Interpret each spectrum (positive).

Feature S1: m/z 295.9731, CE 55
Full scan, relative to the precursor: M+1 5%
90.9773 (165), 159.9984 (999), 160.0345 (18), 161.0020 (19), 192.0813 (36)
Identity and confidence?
No annotation. Elutes at 0.9 min.

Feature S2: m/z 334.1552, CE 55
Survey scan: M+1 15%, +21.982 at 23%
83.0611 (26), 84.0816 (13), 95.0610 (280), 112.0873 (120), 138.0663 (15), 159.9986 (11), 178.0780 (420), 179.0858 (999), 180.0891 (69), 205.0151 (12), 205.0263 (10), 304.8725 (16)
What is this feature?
C20H20N3O2+; most likely C20H19N3O2 as [M+H]+. No structure assigned. Class: Fluorenes. Elutes at 1.0 min.
Ranked candidates for C20H19N3O2 [M+H]+: O=C(NCCc1cnc[nH]1)OCC1c2ccccc2-c2ccccc21 0.30; not listed 0.70

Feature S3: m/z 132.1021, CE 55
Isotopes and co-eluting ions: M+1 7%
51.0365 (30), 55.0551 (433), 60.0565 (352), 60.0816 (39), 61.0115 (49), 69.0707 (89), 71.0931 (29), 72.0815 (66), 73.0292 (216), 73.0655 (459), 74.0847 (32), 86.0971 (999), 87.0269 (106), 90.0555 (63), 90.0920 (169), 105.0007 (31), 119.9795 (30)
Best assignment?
C6H14NO2+; most likely C6H13NO2 as [M+H]+. No structure assigned. Elutes at 1.0 min.
Ranked candidates for C6H13NO2 [M+H]+: Leucine, CC(C)CC(N)C(=O)O 0.31; Isoleucine, CCC(C)C(N)C(=O)O 0.03; not listed 0.66

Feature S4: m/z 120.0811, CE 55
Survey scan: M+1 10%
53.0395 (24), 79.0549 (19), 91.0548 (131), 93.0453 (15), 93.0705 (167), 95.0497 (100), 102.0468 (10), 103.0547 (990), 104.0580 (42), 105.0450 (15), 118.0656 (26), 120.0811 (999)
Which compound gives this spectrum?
Ion formula C8H10N+; adduct and structure open. May be an in-source fragment. Elutes at 1.0 min.

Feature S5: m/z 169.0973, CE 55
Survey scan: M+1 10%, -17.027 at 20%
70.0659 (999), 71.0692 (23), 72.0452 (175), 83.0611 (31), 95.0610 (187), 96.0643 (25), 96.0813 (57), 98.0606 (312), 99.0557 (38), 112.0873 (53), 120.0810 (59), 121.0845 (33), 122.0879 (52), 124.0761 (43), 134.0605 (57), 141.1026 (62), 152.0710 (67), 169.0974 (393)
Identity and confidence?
Ion formula C8H13N2O2+; adduct and structure open. Class: Carboxylic acids and derivatives. Elutes at 1.0 min.

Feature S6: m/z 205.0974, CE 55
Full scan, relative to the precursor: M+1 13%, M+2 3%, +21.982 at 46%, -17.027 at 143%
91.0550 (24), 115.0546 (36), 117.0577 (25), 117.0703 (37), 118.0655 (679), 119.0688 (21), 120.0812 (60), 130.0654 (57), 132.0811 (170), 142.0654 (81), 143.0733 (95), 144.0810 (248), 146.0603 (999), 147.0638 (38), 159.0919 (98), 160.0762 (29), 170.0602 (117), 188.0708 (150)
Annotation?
[M+H]+, C11H12N2O2, NC(Cc1c[nH]c2ccccc12)C(=O)O, Tryptophan [level 2] Isomers are not excluded. Belongs to Organoheterocyclic compounds > Indoles and derivatives. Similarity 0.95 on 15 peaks. Elutes at 1.0 min.

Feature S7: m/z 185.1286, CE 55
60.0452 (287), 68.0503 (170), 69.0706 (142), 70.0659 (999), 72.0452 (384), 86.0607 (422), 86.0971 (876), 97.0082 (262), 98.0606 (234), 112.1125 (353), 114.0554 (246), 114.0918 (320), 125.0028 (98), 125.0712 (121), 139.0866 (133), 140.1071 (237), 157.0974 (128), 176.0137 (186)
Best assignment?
Ion formula C9H17N2O2+; adduct and structure open. Class: Carboxylic acids and derivatives. Elutes at 1.1 min.
Ranked candidates for C9H16N2O2 [M+H]+: 3-methyl-6-(2-methylpropyl)piperazine-2,5-dione, CC(C)CC1NC(=O)C(C)NC1=O 0.16; not listed 0.84

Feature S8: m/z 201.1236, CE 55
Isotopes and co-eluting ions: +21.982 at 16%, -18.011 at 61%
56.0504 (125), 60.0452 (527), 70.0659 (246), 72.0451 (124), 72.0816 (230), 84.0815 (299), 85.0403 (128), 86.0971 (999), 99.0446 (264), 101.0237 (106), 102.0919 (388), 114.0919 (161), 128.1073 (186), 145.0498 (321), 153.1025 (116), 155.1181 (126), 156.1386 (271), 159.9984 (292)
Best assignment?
Ion formula C9H17N2O3+; adduct and structure open. Elutes at 1.1 min.

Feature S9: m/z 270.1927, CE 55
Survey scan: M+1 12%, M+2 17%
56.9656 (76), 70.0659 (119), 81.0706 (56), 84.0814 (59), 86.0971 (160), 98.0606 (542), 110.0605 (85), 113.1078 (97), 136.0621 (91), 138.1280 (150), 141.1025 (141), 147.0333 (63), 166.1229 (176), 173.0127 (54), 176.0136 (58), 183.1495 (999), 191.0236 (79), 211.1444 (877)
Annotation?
C12H24N5O2+; most likely C12H23N5O2 as [M+H]+. No structure assigned. Class: Carboxylic acids and derivatives. Elutes at 1.2 min.
Ranked candidates for C12H23N5O2 [M+H]+: cyclo(L-Leu-Arg), CC(C)CC1NC(=O)C(CCCNC(=N)N)NC1=O 0.44; CCC(C)C1NC(=O)C(CCCNC(=N)N)NC1=O (in silico) 0.07; not listed 0.49

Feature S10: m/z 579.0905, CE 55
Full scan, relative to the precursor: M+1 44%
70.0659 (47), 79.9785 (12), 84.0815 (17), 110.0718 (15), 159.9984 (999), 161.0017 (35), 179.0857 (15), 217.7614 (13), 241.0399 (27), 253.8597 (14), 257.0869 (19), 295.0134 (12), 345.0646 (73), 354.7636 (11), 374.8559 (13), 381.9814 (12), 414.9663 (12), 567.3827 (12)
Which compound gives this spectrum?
Not annotated. Elutes at 1.2 min.

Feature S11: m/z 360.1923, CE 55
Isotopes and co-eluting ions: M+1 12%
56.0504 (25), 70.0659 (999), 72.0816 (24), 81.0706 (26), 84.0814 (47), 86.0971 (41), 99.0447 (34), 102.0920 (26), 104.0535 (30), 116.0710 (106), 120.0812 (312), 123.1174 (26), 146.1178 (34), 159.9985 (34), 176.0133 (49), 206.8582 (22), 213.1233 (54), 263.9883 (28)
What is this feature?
C19H26N3O4+; most likely C19H25N3O4 as [M+H]+. No structure assigned. Class: Polypeptides. Elutes at 1.3 min.
Ranked candidates for C19H25N3O4 [M+H]+: Phe-Pro-Pro, NC(Cc1ccccc1)C(=O)N1CCCC1C(=O)N1CCCC1C(=O)O 0.30; not listed 0.70

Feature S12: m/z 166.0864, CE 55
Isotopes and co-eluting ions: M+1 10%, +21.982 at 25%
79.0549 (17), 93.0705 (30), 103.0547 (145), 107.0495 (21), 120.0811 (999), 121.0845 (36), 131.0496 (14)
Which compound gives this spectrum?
C9H11NO2, seen as [M+H]+. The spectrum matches Phenylalanine, NC(Cc1ccccc1)C(=O)O (MSI level 2). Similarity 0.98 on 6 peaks. Elutes at 1.3 min.

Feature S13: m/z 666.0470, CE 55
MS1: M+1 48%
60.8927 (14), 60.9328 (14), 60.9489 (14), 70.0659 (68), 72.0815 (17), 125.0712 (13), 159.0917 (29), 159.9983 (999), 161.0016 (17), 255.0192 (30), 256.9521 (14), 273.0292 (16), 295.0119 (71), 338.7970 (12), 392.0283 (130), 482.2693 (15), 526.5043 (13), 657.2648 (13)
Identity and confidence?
No confident match or formula. Elutes at 1.3 min.

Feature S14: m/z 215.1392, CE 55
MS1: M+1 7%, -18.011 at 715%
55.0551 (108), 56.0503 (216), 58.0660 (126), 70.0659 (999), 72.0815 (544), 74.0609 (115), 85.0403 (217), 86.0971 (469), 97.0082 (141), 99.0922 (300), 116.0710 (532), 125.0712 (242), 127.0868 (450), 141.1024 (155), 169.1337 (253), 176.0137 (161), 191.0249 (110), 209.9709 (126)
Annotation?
C10H19N2O3+; most likely C10H18N2O3 as [M+H]+. No structure assigned. Class: Carboxylic acids and derivatives. Elutes at 1.3 min.

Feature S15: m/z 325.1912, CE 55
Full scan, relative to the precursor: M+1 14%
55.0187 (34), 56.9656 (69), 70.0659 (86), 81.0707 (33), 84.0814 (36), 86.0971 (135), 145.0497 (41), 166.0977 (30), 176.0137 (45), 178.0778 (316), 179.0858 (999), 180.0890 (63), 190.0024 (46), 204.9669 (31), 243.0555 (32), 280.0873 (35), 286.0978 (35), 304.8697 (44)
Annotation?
Ion formula C20H25N2O2+; adduct and structure open. Elutes at 1.3 min.

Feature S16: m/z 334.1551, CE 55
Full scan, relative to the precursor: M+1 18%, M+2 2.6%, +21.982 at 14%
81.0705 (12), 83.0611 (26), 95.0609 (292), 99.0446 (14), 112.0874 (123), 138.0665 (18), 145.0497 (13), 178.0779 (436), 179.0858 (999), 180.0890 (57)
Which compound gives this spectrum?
C20H20N3O2+; most likely C20H19N3O2 as [M+H]+. No structure assigned. Class: Fluorenes. Elutes at 1.3 min.
Ranked candidates for C20H19N3O2 [M+H]+: O=C(NCCc1cnc[nH]1)OCC1c2ccccc2-c2ccccc21 0.30; not listed 0.70

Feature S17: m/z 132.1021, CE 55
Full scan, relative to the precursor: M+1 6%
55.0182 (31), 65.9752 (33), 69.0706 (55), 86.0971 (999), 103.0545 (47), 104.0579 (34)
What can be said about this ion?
C6H14NO2+; most likely C6H13NO2 as [M+H]+. No structure assigned. Class: Carboxylic acids and derivatives. Elutes at 1.3 min.
Ranked candidates for C6H13NO2 [M+H]+: Leucine, CC(C)CC(N)C(=O)O 0.30; Isoleucine, CCC(C)C(N)C(=O)O 0.05; not listed 0.65

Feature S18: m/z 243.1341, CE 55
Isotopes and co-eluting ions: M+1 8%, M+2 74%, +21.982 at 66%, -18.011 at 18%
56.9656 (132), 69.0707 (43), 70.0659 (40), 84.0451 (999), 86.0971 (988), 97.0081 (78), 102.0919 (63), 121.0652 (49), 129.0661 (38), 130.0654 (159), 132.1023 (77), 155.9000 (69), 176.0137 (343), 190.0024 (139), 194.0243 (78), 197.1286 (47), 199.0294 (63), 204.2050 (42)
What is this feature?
Ion formula C11H19N2O4+; adduct and structure open. Elutes at 1.3 min.

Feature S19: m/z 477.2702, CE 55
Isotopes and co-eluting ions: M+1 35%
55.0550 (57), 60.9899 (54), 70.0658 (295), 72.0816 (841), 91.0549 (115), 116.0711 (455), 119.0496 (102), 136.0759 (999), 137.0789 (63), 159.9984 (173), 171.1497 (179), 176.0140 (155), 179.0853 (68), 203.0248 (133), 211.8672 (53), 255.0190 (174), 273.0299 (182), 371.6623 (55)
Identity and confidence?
C24H37N4O6+; most likely C24H36N4O6 as [M+H]+. No structure assigned. Elutes at 1.3 min.
Ranked candidates for C24H36N4O6 [M+H]+: CC(C)C(N)C(=O)NC(C(=O)NC(Cc1ccc(O)cc1)C(=O)N1CCCC1C(=O)O)C(C)C (in silico) 0.12; not listed 0.88

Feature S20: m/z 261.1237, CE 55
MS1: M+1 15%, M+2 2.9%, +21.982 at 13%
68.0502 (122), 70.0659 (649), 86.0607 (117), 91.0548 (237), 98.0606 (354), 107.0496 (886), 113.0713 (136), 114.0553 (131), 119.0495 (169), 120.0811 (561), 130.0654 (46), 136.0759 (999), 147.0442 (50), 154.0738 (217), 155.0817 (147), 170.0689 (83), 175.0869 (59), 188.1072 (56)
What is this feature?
C14H16N2O3, [M+H]+: cyclo(tyrosyl-prolyl) or an isomer (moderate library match). Oc1ccc(CC2N=C(O)C3CCCN3C2=O)cc1. Belongs to Organic acids and derivatives / Carboxylic acids and derivatives. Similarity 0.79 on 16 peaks. Elutes at 1.4 min.

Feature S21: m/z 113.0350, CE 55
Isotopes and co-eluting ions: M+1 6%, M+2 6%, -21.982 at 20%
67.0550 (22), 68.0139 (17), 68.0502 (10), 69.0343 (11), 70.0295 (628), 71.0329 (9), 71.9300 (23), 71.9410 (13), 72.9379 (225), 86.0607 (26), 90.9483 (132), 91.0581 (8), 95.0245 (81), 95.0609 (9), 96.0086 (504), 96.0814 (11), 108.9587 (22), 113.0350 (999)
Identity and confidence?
Level 2: Uracil | C4H4N2O2 | [M+H]+ | O=c1cc[nH]c(=O)[nH]1 Stereochemistry is not determined. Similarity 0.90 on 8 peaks. Elutes at 1.4 min.

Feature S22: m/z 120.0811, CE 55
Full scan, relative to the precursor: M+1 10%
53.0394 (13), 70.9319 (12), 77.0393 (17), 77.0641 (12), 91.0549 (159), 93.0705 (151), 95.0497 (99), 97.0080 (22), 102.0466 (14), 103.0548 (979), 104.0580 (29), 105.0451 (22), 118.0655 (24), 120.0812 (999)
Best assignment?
Ion formula C8H10N+; adduct and structure open. May be an in-source fragment. Elutes at 1.4 min.

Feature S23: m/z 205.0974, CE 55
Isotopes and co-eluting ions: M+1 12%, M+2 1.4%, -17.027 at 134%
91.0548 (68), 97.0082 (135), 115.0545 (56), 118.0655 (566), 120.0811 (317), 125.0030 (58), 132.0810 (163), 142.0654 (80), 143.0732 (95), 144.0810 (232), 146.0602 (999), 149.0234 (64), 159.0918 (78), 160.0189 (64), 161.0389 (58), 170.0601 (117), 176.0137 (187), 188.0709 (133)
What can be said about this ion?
[M+H]+ of C11H12N2O2. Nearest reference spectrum Tryptophan, NC(Cc1c[nH]c2ccccc12)C(=O)O; the fit is partial, so an isomer is as likely. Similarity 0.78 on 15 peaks. Elutes at 1.4 min.

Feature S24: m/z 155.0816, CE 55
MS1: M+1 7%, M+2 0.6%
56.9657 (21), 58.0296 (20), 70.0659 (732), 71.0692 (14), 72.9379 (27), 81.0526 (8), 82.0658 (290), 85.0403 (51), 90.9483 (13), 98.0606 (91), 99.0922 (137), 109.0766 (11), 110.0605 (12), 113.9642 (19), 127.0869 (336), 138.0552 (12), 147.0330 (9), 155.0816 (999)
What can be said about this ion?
[M+H]+ of C7H10N2O2: Cyclo-prolylglycine, O=C1NCC(=O)N2CCCC12, or an isomer much like it. Elutes at 1.4 min.
Ranked candidates for C7H10N2O2 [M+H]+: Cyclo-prolylglycine, O=C1NCC(=O)N2CCCC12 0.91; not listed 0.09

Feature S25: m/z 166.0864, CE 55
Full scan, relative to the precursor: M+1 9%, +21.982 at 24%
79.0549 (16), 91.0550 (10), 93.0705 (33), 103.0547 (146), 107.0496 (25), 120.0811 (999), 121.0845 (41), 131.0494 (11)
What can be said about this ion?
Level 2: Phenylalanine | C9H11NO2 | [M+H]+ | NC(Cc1ccccc1)C(=O)O. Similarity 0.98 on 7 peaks. Elutes at 1.4 min.

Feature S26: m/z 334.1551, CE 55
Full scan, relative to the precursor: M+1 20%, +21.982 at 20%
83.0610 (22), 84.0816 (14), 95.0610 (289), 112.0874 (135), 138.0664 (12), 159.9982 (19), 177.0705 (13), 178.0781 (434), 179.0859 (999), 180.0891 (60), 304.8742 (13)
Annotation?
C20H20N3O2+; most likely C20H19N3O2 as [M+H]+. No structure assigned. Elutes at 1.5 min.
Ranked candidates for C20H19N3O2 [M+H]+: O=C(NCCc1cnc[nH]1)OCC1c2ccccc2-c2ccccc21 0.30; not listed 0.70

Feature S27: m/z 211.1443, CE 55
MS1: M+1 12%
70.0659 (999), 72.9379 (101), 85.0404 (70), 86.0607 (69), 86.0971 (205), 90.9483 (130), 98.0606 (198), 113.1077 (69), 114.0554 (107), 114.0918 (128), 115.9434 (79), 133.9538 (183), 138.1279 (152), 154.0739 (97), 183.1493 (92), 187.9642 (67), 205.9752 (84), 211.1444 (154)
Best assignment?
Level 3: C11H18N2O2 | [M+H]+ | Cyclo(proline-leucine) or isomer | CC(C)CC1NC(=O)C2CCCN2C1=O. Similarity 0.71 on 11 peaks. Elutes at 1.5 min.

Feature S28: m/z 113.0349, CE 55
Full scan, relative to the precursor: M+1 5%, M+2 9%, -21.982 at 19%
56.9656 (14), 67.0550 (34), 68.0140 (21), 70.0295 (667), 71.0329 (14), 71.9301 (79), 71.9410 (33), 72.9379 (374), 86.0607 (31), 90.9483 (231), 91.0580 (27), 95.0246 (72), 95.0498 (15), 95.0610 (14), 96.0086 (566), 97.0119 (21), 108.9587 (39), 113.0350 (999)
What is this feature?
Uracil, C4H4N2O2, [M+H]+, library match (level 2). SMILES O=c1cc[nH]c(=O)[nH]1 A positional isomer or stereoisomer could give the same spectrum. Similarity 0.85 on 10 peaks. Elutes at 1.5 min.

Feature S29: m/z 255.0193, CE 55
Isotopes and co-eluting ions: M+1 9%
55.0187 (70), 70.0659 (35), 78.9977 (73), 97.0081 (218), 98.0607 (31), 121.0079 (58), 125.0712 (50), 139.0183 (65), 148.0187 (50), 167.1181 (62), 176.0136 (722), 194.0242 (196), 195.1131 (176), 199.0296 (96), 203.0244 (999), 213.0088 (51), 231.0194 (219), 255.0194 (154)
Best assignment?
Unknown. Elutes at 1.5 min.

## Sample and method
Species: Bacteroides fragilis
MS platform: Thermo Q-Exactive HF
Preparation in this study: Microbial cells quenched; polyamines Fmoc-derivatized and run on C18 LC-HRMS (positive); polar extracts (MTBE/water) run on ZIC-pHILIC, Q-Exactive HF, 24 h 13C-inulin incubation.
Sample: strain: ATCC 25285; treatment: 13C-labelled inulin tracer; method: Fmoc-derivatization-LC-HRMS; material: microbial cells; time: 24 h
Data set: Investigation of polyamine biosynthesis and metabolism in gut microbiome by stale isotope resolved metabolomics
